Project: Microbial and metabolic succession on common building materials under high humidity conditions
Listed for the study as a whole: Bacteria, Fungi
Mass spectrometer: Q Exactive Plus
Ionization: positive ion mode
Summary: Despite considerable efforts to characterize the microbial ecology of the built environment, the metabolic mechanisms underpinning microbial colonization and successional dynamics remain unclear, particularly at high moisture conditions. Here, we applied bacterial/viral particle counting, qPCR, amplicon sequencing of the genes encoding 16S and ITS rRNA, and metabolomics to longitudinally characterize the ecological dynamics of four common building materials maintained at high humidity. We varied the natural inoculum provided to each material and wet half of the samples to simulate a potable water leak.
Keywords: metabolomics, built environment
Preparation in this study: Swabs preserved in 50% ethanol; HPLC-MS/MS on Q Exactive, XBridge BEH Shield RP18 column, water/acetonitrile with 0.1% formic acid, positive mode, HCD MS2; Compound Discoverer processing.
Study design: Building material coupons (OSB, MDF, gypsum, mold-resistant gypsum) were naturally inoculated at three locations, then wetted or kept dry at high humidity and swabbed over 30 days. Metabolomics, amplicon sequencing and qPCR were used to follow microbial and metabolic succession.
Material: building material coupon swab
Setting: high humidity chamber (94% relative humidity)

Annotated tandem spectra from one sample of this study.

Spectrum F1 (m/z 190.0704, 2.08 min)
84.0447 = 32 [C4H6NO+]; 98.9843 = 7; 102.0550 = 13 [C4H8NO2+ loss of C3H4O3]; 130.0496 = 100 [C5H8NO3+ (*CC(NC(C)=O)C(=O)O)]; 131.0530 = 3
148.0599 = 17 [C5H10NO4+ loss of C2H2O]; 149.0229 = 3
-> C7H11NO5, seen as [M+H]+. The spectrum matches N-acetyl-dl-glutamic acid, CC(=O)NC(CCC(=O)O)C(=O)O (MSI level 2). Belongs to Organic acids and derivatives / Carboxylic acids and derivatives.

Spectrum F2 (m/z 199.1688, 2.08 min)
57.0342 = 5 [C3H5O+]; 61.0291 = 6 [C2H5O2+]; 69.0340 = 100 [C4H5O+]; 69.0704 = 36 [C5H9+]; 83.0495 = 20 [C5H7O+]
85.0288 = 13 [C4H5O2+]; 87.0444 = 7 [C4H7O2+]; 99.0442 = 17 [C5H7O2+]; 111.0441 = 21; 111.1169 = 19 [C8H15+ loss of C4H8O2]
129.0544 = 24; 147.0648 = 42; 165.0754 = 19; 183.0857 = 8
-> Ion formula C12H23O2+; adduct and structure open. (p = 0.91)

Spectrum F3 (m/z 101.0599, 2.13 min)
53.0393 = 11 [C4H5+ loss of CH4O2]; 55.0549 = 100 [C4H7+ loss of CH2O2]; 56.0502 = 6; 57.0342 = 14 [C3H5O+ loss of C2H4O]; 57.0705 = 4
59.0498 = 27 [C3H7O+ loss of C2H2O]; 71.0497 = 3; 73.0289 = 3; 74.0606 = 9; 74.0967 = 5
83.0495 = 87 [C5H7O+ loss of H2O]; 84.0448 = 23; 85.0287 = 19 [C4H5O2+ loss of CH4]; 101.0599 = 56 [C5H9O2+ (precursor)]
-> Ion C5H9O2+, likely [M+H]+ of C5H8O2; structure open. (p = 0.97).
Ranked candidates for C5H8O2 [M+H]+: Acetylacetone, CC(=O)CC(C)=O: 0.35; 4-Oxopentanal, CC(=O)CCC=O: 0.10; Glutaraldehyde, O=CCCCC=O: 0.09; none of these: 0.46

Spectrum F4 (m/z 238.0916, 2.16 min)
59.0496 = 16 [C3H7O+]; 60.0450 = 36 [C2H6NO+]; 105.0336 = 49 [C7H5O+]; 114.0548 = 32 [C5H8NO2+]; 125.0232 = 15 [C6H5O3+]
132.0653 = 36 [C5H10NO3+]; 142.0491 = 28 [C6H8NO3+ loss of C2H8O4]; 150.0753 = 23 [C5H12NO4+ loss of C3H4O3]; 160.0602 = 16 [C6H10NO4+ loss of C2H6O3]; 163.0748 = 52
164.9843 = 100; 177.9919 = 30; 178.0708 = 20 [C6H12NO5+ loss of C2H4O2]; 196.0810 = 100 [C6H14NO6+ loss of C2H2O]
-> Ion C8H16NO7+, likely [M+H]+ of C8H15NO7; structure open. (p = 0.99).
Ranked candidates for C8H15NO7 [M+H]+: N-acetyl-glucosaminic acid, CC(=O)NC(C(=O)O)C(O)C(O)C(O)CO: 0.18; CC(=O)NC(CO)C(O)C(O)C(O)C(=O)O (in silico): 0.05; none of these: 0.77

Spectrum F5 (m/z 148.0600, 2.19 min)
59.0498 = 6; 73.0653 = 9; 84.0448 = 100 [C4H6NO+ loss of CH2O2 + H2O]; 85.0287 = 3 [C4H5O2+ loss of CH5NO2]; 85.0481 = 6
102.0552 = 24 [C4H8NO2+ loss of CH2O2]; 121.0283 = 17; 130.0496 = 31 [C5H8NO3+ loss of H2O]; 131.0538 = 5; 148.0602 = 7 [C5H10NO4+ (precursor)]
-> C5H9NO4, seen as [M+H]+. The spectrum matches glutamic acid, NC(CCC(=O)O)C(=O)O (MSI level 2).

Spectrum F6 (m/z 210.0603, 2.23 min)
68.9976 = 3 [C3HO2+]; 81.0339 = 4; 111.0078 = 24 [C5H3O3+ loss of CH9NO4]; 129.0181 = 100 [C5H5O4+ loss of CH7NO3]; 139.0023 = 47
147.0284 = 12 [C5H7O5+ loss of CH5NO2]; 157.0129 = 28 [C6H5O5+ loss of 2 H2O + NH3]; 175.0233 = 5 [C6H7O6+ loss of H2O + NH3]
-> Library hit: Citric acid; C6H8O7; [M+NH4]+; O=C(O)CC(O)(CC(=O)O)C(=O)O. Belongs to Organic acids and derivatives > Carboxylic acids and derivatives.

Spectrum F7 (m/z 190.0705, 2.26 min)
84.0449 = 33 [C4H6NO+]; 98.9845 = 16; 102.0552 = 13 [C4H8NO2+ loss of C3H4O3]; 130.0498 = 100 [C5H8NO3+ (*CC(NC(C)=O)C(=O)O)]; 131.0533 = 4
144.1018 = 3; 148.0602 = 18 [C5H10NO4+ loss of C2H2O]; 149.0232 = 7
-> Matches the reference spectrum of N-acetyl-dl-glutamic acid. Formula C7H11NO5, ion [M+H]+, structure CC(=O)NC(CCC(=O)O)C(=O)O. Class: Organic acids and derivatives > Carboxylic acids and derivatives.

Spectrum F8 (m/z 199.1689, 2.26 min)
55.0548 = 8 [C4H7+]; 69.0340 = 100 [C4H5O+]; 69.0704 = 98 [C5H9+]; 74.0968 = 12; 83.0495 = 22 [C5H7O+]
83.0859 = 9 [C6H11+]; 85.0287 = 13 [C4H5O2+]; 87.0444 = 10 [C4H7O2+]; 99.0442 = 16 [C5H7O2+]; 111.0441 = 18
111.1169 = 49 [C8H15+ loss of C4H8O2]; 129.0544 = 25; 147.0647 = 41; 165.0754 = 16
-> Ion formula C12H23O2+; adduct and structure open. (p = 0.91)

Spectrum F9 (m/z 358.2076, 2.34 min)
72.0813 = 36 [C4H10N+]; 86.0967 = 4 [C5H12N+]; 98.9844 = 4; 114.1026 = 100 [C5H12N3+]; 115.0867 = 4 [C5H11N2O+]
120.0806 = 4; 176.9923 = 4; 195.0027 = 3; 200.0915 = 43 [C9H14NO4+]; 205.0683 = 5
244.2136 = 4 [C11H26N5O+]; 299.1589 = 15; 330.2145 = 10 [C14H28N5O4+ loss of CO]; 358.2070 = 91 [C15H28N5O5+ (precursor)]
-> [M+H]+ of C15H27N5O5. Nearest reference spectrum 3-[[(2S)-1-(4-carbamimidamidobutylamino)-4-methyl-1-oxopentan-2-yl]carbamoyl]oxirane-2-carboxylic acid, CC(C)CC(N=C(O)C1OC1C(=O)O)C(O)=NCCCCNC(=N)N; the fit is partial, so an isomer is as likely. Class: Epoxides.

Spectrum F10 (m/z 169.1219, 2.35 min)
57.0342 = 21 [C3H5O+]; 69.0340 = 46 [C4H5O+]; 81.0704 = 43 [C6H9+ loss of C4H8O2]; 93.0701 = 86 [C7H9+ loss of C3H8O2]; 99.0441 = 41 [C5H7O2+ loss of C5H10]
107.0856 = 100 [C8H11+ loss of C2H6O2]; 109.0649 = 22 [C7H9O+ loss of C3H8O]; 109.1011 = 47 [C8H13+ loss of C2H4O2]; 123.0806 = 22 [C8H11O+ loss of C2H6O]; 123.1166 = 48 [C9H15+ loss of CH2O2]
127.0391 = 21; 133.1007 = 53 [C10H13+ loss of 2 H2O]; 135.0650 = 23; 151.1114 = 27 [C10H15O+ loss of H2O]
-> Ion formula C10H17O2+; adduct and structure open. (p = 1.00)

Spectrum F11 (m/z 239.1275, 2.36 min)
59.0499 = 35 [C3H7O+]; 89.0601 = 23 [C4H9O2+]; 91.0547 = 6 [C7H7+]; 103.0390 = 7 [C4H7O3+]; 103.0759 = 5 [C5H11O2+]
105.0336 = 100 [C7H5O+]; 119.0862 = 6 [C9H11+]; 131.0014 = 5; 149.0588 = 5 [C9H9O2+ loss of C4H10O2]; 163.0751 = 93 [C10H11O2+ loss of C3H8O2]
164.9843 = 26; 170.9144 = 5; 193.9303 = 8; 196.0833 = 7
-> Ion C13H19O4+, likely [M+H]+ of C13H18O4; structure open. (p = 0.96).
Ranked candidates for C13H18O4 [M+H]+: 2-[2-(2-methoxyethoxy)ethoxy]-1-phenylethanone, COCCOCCOCC(=O)c1ccccc1: 0.14; 1-(2-hydroxypropoxy)propan-2-yl benzoate, CC(O)COCC(C)OC(=O)c1ccccc1: 0.09; none of these: 0.77

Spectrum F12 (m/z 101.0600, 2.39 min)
55.0549 = 87 [C4H7+ loss of CH2O2]; 56.9654 = 12; 57.0340 = 6 [C3H5O+ loss of C2H4O]; 57.0705 = 4; 59.0499 = 34 [C3H7O+ loss of C2H2O]
60.0450 = 4; 73.0653 = 3; 74.0605 = 7; 74.0969 = 6; 83.0496 = 100 [C5H7O+ loss of H2O]
84.0447 = 13; 85.0286 = 15 [C4H5O2+ loss of CH4]; 101.0599 = 63 [C5H9O2+ (precursor)]
-> Ion C5H9O2+, likely [M+H]+ of C5H8O2; structure open. (p = 0.99).
Ranked candidates for C5H8O2 [M+H]+: Acetylacetone, CC(=O)CC(C)=O: 0.35; 4-Oxopentanal, CC(=O)CCC=O: 0.10; Glutaraldehyde, O=CCCCC=O: 0.09; none of these: 0.46

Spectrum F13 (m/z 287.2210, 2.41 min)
69.0704 = 100 [C5H9+]; 70.0656 = 7; 98.9844 = 18; 107.0492 = 9 [C7H7O+]; 111.1169 = 88 [C8H15+]
112.1205 = 4; 113.9632 = 5; 119.0856 = 71 [C9H11+]; 124.9996 = 6; 135.0803 = 16 [C9H11O+]
148.9787 = 5; 160.9755 = 5; 175.1187 = 5; 223.2421 = 4
-> Best structure, with high confidence: 2,2,4-Trimethyl-1,3-pentadienol diisobutyrate, CC(C)C(=O)OCC(C)(C)C(OC(=O)C(C)C)C(C)C (C16H30O4, [M+H]+). (p = 0.94).
Ranked candidates for C16H30O4 [M+H]+: 2,2,4-Trimethyl-1,3-pentadienol diisobutyrate, CC(C)C(=O)OCC(C)(C)C(OC(=O)C(C)C)C(C)C: 0.94; none of these: 0.06

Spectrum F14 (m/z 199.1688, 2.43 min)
55.0550 = 5 [C4H7+]; 69.0341 = 50 [C4H5O+]; 69.0705 = 100 [C5H9+]; 74.0970 = 14; 83.0497 = 13 [C5H7O+]
83.0859 = 8 [C6H11+]; 85.0290 = 5 [C4H5O2+]; 99.0442 = 9 [C5H7O2+]; 111.0441 = 11; 111.1169 = 48 [C8H15+ loss of C4H8O2]
121.1012 = 5 [C9H13+ loss of C3H10O2]; 129.0543 = 12; 147.0650 = 23; 165.0753 = 10
-> Ion formula C12H23O2+; adduct and structure open. (p = 0.91)

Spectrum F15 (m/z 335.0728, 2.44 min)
81.0340 = 18 [C5H5O+]; 98.9844 = 100 [H4O4P+]; 109.0285 = 18 [C6H5O2+]; 127.0388 = 6 [C6H7O3+]; 163.0597 = 5 [C6H11O5+]
167.0697 = 5 [C9H11O3+]; 173.0206 = 20 [C3H10O6P+]; 207.0051 = 11 [C6H8O6P+]; 261.0364 = 13 [C6H14O9P+ loss of C3H6O2]
-> Ion C9H20O11P+, likely [M+H]+ of C9H19O11P; structure open. Class: Glycerophospholipids. (p = 0.99).
Ranked candidates for C9H19O11P [M+H]+: Glycerylphosphoinositol, O=P(O)(OCC(O)CO)OC1C(O)C(O)C(O)C(O)C1O: 0.39; O=P(O)(OCC(O)CO)OC1OC(CO)C(O)C(O)C1O: 0.04; O=P(O)(OC(CO)CO)OC1C(O)C(O)C(O)C(O)C1O (in silico): 0.03; none of these: 0.54

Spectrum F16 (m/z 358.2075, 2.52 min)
72.0813 = 35 [C4H10N+]; 86.0967 = 4 [C5H12N+]; 97.0762 = 7 [C5H9N2+]; 114.1026 = 96 [C5H12N3+ (*CCCCNC(=N)N)]; 115.0866 = 5 [C5H11N2O+]
172.0962 = 4; 200.0911 = 36 [C9H14NO4+ (*C(CC(C)C)N=C(O)C1OC1C(=O)O)]; 244.2132 = 8 [C11H26N5O+]; 299.1595 = 15 [C14H23N2O5+ (*CCCCN=C(O)C(CC(C)C)N=C(O)C1OC1C(=O)O)]; 316.1843 = 5
330.2121 = 13 [C14H28N5O4+ loss of CO]; 341.1804 = 5 [C15H25N4O5+ loss of NH3]; 358.2067 = 100 [C15H28N5O5+ (precursor)]
-> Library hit: 3-[[(2S)-1-(4-carbamimidamidobutylamino)-4-methyl-1-oxopentan-2-yl]carbamoyl]oxirane-2-carboxylic acid; C15H27N5O5; [M+H]+; CC(C)CC(N=C(O)C1OC1C(=O)O)C(O)=NCCCCNC(=N)N. Belongs to Organoheterocyclic compounds > Epoxides.

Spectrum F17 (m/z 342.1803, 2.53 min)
192.0802 = 4 [C14H10N+]; 221.1067 = 33 [C15H13N2+]; 222.1136 = 11; 223.1222 = 100 [C15H15N2+]; 224.1256 = 10
244.9495 = 3; 249.1017 = 12 [C16H13N2O+ loss of C3H11NO2]; 322.1533 = 8; 324.1690 = 33; 325.1719 = 5
342.1792 = 6 [C19H24N3O3+ (precursor)]
-> Ion C19H24N3O3+, likely [M+H]+ of C19H23N3O3; structure open. Class: Ergoline and derivatives. (p = 0.96)

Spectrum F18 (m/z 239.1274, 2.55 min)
59.0499 = 43 [C3H7O+]; 89.0601 = 15 [C4H9O2+]; 91.0546 = 5 [C7H7+]; 103.0392 = 8 [C4H7O3+]; 105.0335 = 100 [C7H5O+]
133.0856 = 5 [C6H13O3+]; 148.8116 = 5; 149.0120 = 5; 149.0229 = 8; 149.0594 = 5 [C9H9O2+ loss of C4H10O2]
163.0749 = 86 [C10H11O2+ loss of C3H8O2]; 164.9843 = 21; 170.9138 = 6; 193.9296 = 16
-> Ion C13H19O4+, likely [M+H]+ of C13H18O4; structure open. (p = 0.97).
Ranked candidates for C13H18O4 [M+H]+: 2-[2-(2-methoxyethoxy)ethoxy]-1-phenylethanone, COCCOCCOCC(=O)c1ccccc1: 0.14; 1-(2-hydroxypropoxy)propan-2-yl benzoate, CC(O)COCC(C)OC(=O)c1ccccc1: 0.09; none of these: 0.77

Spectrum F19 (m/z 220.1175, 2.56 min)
70.0294 = 5 [C3H4NO+]; 72.0449 = 21 [C3H6NO+]; 85.0652 = 9 [C5H9O+]; 90.0553 = 100 [C3H8NO2+]; 98.0238 = 7 [C4H4NO2+]
103.0755 = 4 [C5H11O2+ (*C(O)C(C)(C)CO)]; 116.0343 = 16 [C4H6NO3+ (*C(=O)NCCC(=O)O)]; 124.0757 = 13 [C7H10NO+ loss of C2H8O4]; 142.0865 = 5 [C7H12NO2+ loss of C2H6O3]; 166.0865 = 5 [C9H12NO2+ loss of 3 H2O]
174.1125 = 5 [C8H16NO3+ loss of CH2O2]; 184.0965 = 38 [C9H14NO3+ loss of 2 H2O]; 202.1070 = 49 [C9H16NO4+ loss of H2O]; 220.1175 = 34 [C9H18NO5+ (precursor)]
-> Neutral formula C9H17NO5 ([M+H]+); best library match pantothenic acid, SMILES CC(C)(CO)C(O)C(=O)NCCC(=O)O. Regioisomers cannot be ruled out by MS2.

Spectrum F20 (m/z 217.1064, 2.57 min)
69.0705 = 100 [C5H9+]; 83.0496 = 21 [C5H7O+]; 89.0600 = 18 [C4H9O2+]; 98.9844 = 34; 111.0442 = 44 [C6H7O2+]
111.1169 = 58 [C8H15+]; 127.0153 = 16; 129.0694 = 19; 149.0117 = 10; 155.0698 = 89 [C8H11O3+ loss of C2H6O2]
170.9138 = 18; 173.0806 = 82 [C8H13O4+ loss of C2H4O]; 188.9247 = 15; 217.1056 = 75 [C10H17O5+ (precursor)]
-> Ion C10H17O5+, likely [M+H]+ of C10H16O5; structure open. (p = 0.85).
Ranked candidates: Lactone G (AA-DEG), O=C1CCCCC(=O)OCCOCCO1 as [M+H]+: 0.30; bis(2-hydroxyethyl) hexanedioate, O=C(CCCCC(=O)OCCO)OCCO as [M+H-H2O]+: 0.10; 6-[2-(2-hydroxyethoxy)ethoxy]-6-oxohexanoic acid, O=C(O)CCCCC(=O)OCCOCCO as [M+H-H2O]+: 0.03; none of these: 0.57

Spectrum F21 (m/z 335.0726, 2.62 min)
81.0338 = 19 [C5H5O+]; 98.9845 = 100 [H4O4P+]; 109.0284 = 20 [C6H5O2+]; 127.0392 = 4 [C6H7O3+]; 163.0598 = 4
167.0703 = 19 [C9H11O3+]; 173.0206 = 21 [C3H10O6P+]; 207.0052 = 13 [C6H8O6P+]; 261.0366 = 16 [C6H14O9P+ loss of C3H6O2]
-> Ion C9H20O11P+, likely [M+H]+ of C9H19O11P; structure open. Class: Glycerophospholipids. (p = 0.97).
Ranked candidates for C9H19O11P [M+H]+: Glycerylphosphoinositol, O=P(O)(OCC(O)CO)OC1C(O)C(O)C(O)C(O)C1O: 0.39; O=P(O)(OCC(O)CO)OC1OC(CO)C(O)C(O)C1O: 0.04; O=P(O)(OC(CO)CO)OC1C(O)C(O)C(O)C(O)C1O (in silico): 0.03; none of these: 0.54

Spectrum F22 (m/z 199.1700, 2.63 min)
55.0549 = 6 [C4H7+]; 69.0341 = 25 [C4H5O+]; 69.0704 = 100 [C5H9+]; 74.0969 = 12; 83.0495 = 5 [C5H7O+]
83.0859 = 7 [C6H11+]; 98.9846 = 7; 99.0444 = 5 [C5H7O2+]; 100.0757 = 4; 111.0442 = 5
111.1168 = 64 [C8H15+ loss of C4H8O2]; 129.0546 = 10; 147.0648 = 14; 165.0756 = 6
-> Ion formula C12H23O2+; adduct and structure open. (p = 0.91)

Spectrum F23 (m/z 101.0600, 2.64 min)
53.0392 = 6 [C4H5+ loss of CH4O2]; 55.0550 = 96 [C4H7+ loss of CH2O2]; 56.9654 = 15; 57.0341 = 8 [C3H5O+ loss of C2H4O]; 57.0706 = 4 [C4H9+ loss of CO2]
59.0499 = 37 [C3H7O+ loss of C2H2O]; 60.0451 = 3; 71.0497 = 4 [C4H7O+ loss of CH2O]; 74.0605 = 7; 74.0969 = 6
83.0496 = 100 [C5H7O+ loss of H2O]; 84.0447 = 5; 85.0289 = 27 [C4H5O2+ loss of CH4]; 101.0599 = 75 [C5H9O2+ (precursor)]
-> Ion C5H9O2+, likely [M+H]+ of C5H8O2; structure open. (p = 0.99).
Ranked candidates for C5H8O2 [M+H]+: Acetylacetone, CC(=O)CC(C)=O: 0.35; 4-Oxopentanal, CC(=O)CCC=O: 0.10; Glutaraldehyde, O=CCCCC=O: 0.09; none of these: 0.46

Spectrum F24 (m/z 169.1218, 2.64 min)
69.0339 = 32 [C4H5O+]; 81.0703 = 39 [C6H9+ loss of C4H8O2]; 91.0547 = 15 [C7H7+ loss of C3H10O2]; 93.0701 = 82 [C7H9+ loss of C3H8O2]; 95.0857 = 26 [C7H11+ loss of C3H6O2]
99.0444 = 19 [C5H7O2+ loss of C5H10]; 107.0856 = 100 [C8H11+ loss of C2H6O2]; 109.0651 = 29 [C7H9O+ loss of C3H8O]; 109.1011 = 40 [C8H13+ loss of C2H4O2]; 111.0806 = 15 [C7H11O+ loss of C3H6O]
123.0803 = 19 [C8H11O+ loss of C2H6O]; 123.1166 = 60 [C9H15+ loss of CH2O2]; 133.1011 = 45 [C10H13+ loss of 2 H2O]; 151.1114 = 35 [C10H15O+ loss of H2O]
-> Ion C10H17O2+, likely [M+H]+ of C10H16O2; structure open. (p = 0.92)

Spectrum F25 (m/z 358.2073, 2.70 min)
72.0813 = 33 [C4H10N+]; 86.0967 = 4 [C5H12N+]; 97.0762 = 5 [C5H9N2+]; 114.1025 = 100 [C5H12N3+ (*CCCCNC(=N)N)]; 115.0866 = 5 [C5H11N2O+]
115.1060 = 3; 200.0912 = 37 [C9H14NO4+ (*C(CC(C)C)N=C(O)C1OC1C(=O)O)]; 244.2129 = 5 [C11H26N5O+]; 298.1749 = 3 [C14H24N3O4+ loss of CH4N2O]; 299.1588 = 15
316.1840 = 7; 330.2124 = 10 [C14H28N5O4+ loss of CO]; 341.1804 = 5 [C15H25N4O5+ loss of NH3]; 358.2065 = 92 [C15H28N5O5+ (precursor)]
-> Neutral formula C15H27N5O5 ([M+H]+); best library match 3-[[(2S)-1-(4-carbamimidamidobutylamino)-4-methyl-1-oxopentan-2-yl]carbamoyl]oxirane-2-carboxylic acid, SMILES CC(C)CC(N=C(O)C1OC1C(=O)O)C(O)=NCCCCNC(=N)N.

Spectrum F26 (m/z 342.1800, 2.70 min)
192.0805 = 5 [C14H10N+]; 221.1068 = 32 [C15H13N2+]; 222.1140 = 13; 223.1223 = 100 [C15H15N2+]; 224.1250 = 11
244.9507 = 5; 249.1013 = 17 [C16H13N2O+ loss of C3H11NO2]; 322.1526 = 7; 324.1689 = 37; 325.1724 = 5
342.1796 = 8 [C19H24N3O3+ (precursor)]
-> Ion C19H24N3O3+, likely [M+H]+ of C19H23N3O3; structure open. Class: Ergoline and derivatives. (p = 0.96)

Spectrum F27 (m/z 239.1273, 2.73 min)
59.0499 = 29 [C3H7O+]; 89.0602 = 4 [C4H9O2+]; 91.0547 = 5 [C7H7+]; 103.0395 = 12 [C4H7O3+]; 103.0752 = 5 [C5H11O2+]
105.0337 = 100 [C7H5O+]; 106.0371 = 4; 149.0231 = 4; 149.0596 = 6 [C9H9O2+ loss of C4H10O2]; 163.0750 = 75 [C10H11O2+ loss of C3H8O2]
164.9842 = 15; 170.9149 = 4; 193.9296 = 16; 211.9409 = 6
-> Ion C13H19O4+, likely [M+H]+ of C13H18O4; structure open. (p = 0.97).
Ranked candidates for C13H18O4 [M+H]+: 2-[2-(2-methoxyethoxy)ethoxy]-1-phenylethanone, COCCOCCOCC(=O)c1ccccc1: 0.14; 1-(2-hydroxypropoxy)propan-2-yl benzoate, CC(O)COCC(C)OC(=O)c1ccccc1: 0.09; none of these: 0.77

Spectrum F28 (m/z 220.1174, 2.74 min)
72.0449 = 23 [C3H6NO+]; 81.0009 = 5; 85.0650 = 11 [C5H9O+]; 90.0552 = 100 [C3H8NO2+]; 98.0239 = 6 [C4H4NO2+]
116.0343 = 7 [C4H6NO3+ (*C(=O)NCCC(=O)O)]; 124.0757 = 13 [C7H10NO+ loss of C2H8O4]; 140.9855 = 5; 158.9961 = 13; 174.1128 = 4 [C8H16NO3+ loss of CH2O2]
177.0067 = 5; 184.0962 = 39 [C9H14NO3+ loss of 2 H2O]; 202.1068 = 53 [C9H16NO4+ loss of H2O]; 220.1170 = 30 [C9H18NO5+ (precursor)]
-> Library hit: pantothenic acid; C9H17NO5; [M+H]+; C(CC(=O)O)NC(=O)C(O)C(C)(C)CO.

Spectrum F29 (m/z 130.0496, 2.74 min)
55.0548 = 13 [C4H7+ loss of CHNO3]; 67.0547 = 11; 69.0705 = 28; 71.0495 = 12 [C4H7O+ loss of CHNO2]; 73.0652 = 16
78.9975 = 6; 84.0447 = 100 [C4H6NO+ loss of CH2O2]; 84.0810 = 11; 85.0287 = 12 [C4H5O2+ loss of CH3NO]; 85.0651 = 7
87.0442 = 6 [C4H7O2+ loss of HNCO]; 88.0760 = 40; 88.1122 = 6; 130.0503 = 22 [C5H8NO3+ (precursor)]
-> Ion formula C5H8NO3+; adduct and structure open. (p = 1.00).
Ranked candidates: glutamic acid, NC(CCC(=O)O)C(=O)O as [M+H-H2O]+: 0.30; Pyroglutamic acid, O=C1CCC(C(=O)O)N1 as [M+H]+: 0.08; 4-hydroxy-2,3-dihydro-1H-pyrrole-2-carboxylic acid, O=C(O)C1CC(O)=CN1 as [M+H]+: 0.04; none of these: 0.58

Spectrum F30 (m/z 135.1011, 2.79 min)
59.0498 = 9 [C3H7O+ loss of C3H8O2]; 69.0340 = 5 [C4H5O+ loss of C2H10O2]; 73.0653 = 100 [C4H9O+ loss of C2H6O2]; 89.0600 = 20 [C4H9O2+ loss of C2H6O]; 95.0496 = 5
107.0494 = 6; 117.0912 = 4 [C6H13O2+ loss of H2O]
-> Ion formula C6H15O3+; adduct and structure open. Class: Organooxygen compounds. (p = 1.00)

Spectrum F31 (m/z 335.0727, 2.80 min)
81.0339 = 18 [C5H5O+]; 85.0289 = 4; 98.9844 = 100 [H4O4P+]; 106.1284 = 4; 109.0286 = 21 [C6H5O2+]
149.0237 = 4; 153.0179 = 6 [C7H5O4+]; 163.0600 = 5 [C6H11O5+]; 167.0700 = 61 [C9H11O3+]; 168.0743 = 7
173.0206 = 23 [C3H10O6P+]; 207.0076 = 10; 255.0163 = 5; 261.0363 = 19 [C6H14O9P+ loss of C3H6O2]
-> Ion C9H20O11P+, likely [M+H]+ of C9H19O11P; structure open. Class: Glycerophospholipids. (p = 0.94).
Ranked candidates for C9H19O11P [M+H]+: Glycerylphosphoinositol, O=P(O)(OCC(O)CO)OC1C(O)C(O)C(O)C(O)C1O: 0.39; O=P(O)(OCC(O)CO)OC1OC(CO)C(O)C(O)C1O: 0.04; O=P(O)(OC(CO)CO)OC1C(O)C(O)C(O)C(O)C1O (in silico): 0.03; none of these: 0.54

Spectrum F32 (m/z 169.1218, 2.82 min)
69.0339 = 26 [C4H5O+]; 81.0703 = 45 [C6H9+ loss of C4H8O2]; 93.0702 = 86 [C7H9+ loss of C3H8O2]; 95.0858 = 33 [C7H11+ loss of C3H6O2]; 99.0445 = 24 [C5H7O2+ loss of C5H10]
105.0702 = 22 [C8H9+ loss of C2H8O2]; 107.0858 = 100 [C8H11+ loss of C2H6O2]; 109.0649 = 37 [C7H9O+ loss of C3H8O]; 109.1013 = 43 [C8H13+ loss of C2H4O2]; 111.0807 = 20 [C7H11O+ loss of C3H6O]
123.1169 = 72 [C9H15+ loss of CH2O2]; 128.9508 = 18; 133.1010 = 61 [C10H13+ loss of 2 H2O]; 151.1115 = 38 [C10H15O+ loss of H2O]
-> Ion C10H17O2+, likely [M+H]+ of C10H16O2; structure open. (p = 0.92)

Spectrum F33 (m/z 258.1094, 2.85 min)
85.0288 = 16; 104.1071 = 100 [C5H14NO+]; 124.9998 = 10 [C2H6O4P+]; 184.0731 = 11 [C5H15NO4P+ loss of C3H6O2]; 239.1538 = 4
258.1101 = 11 [C8H21NO6P+ (precursor)]
-> [M]+ of Glycero-3-phosphocholine (C8H21NO6P); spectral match. C[N+](C)(C)CCOP(=O)(O)OCC(O)CO
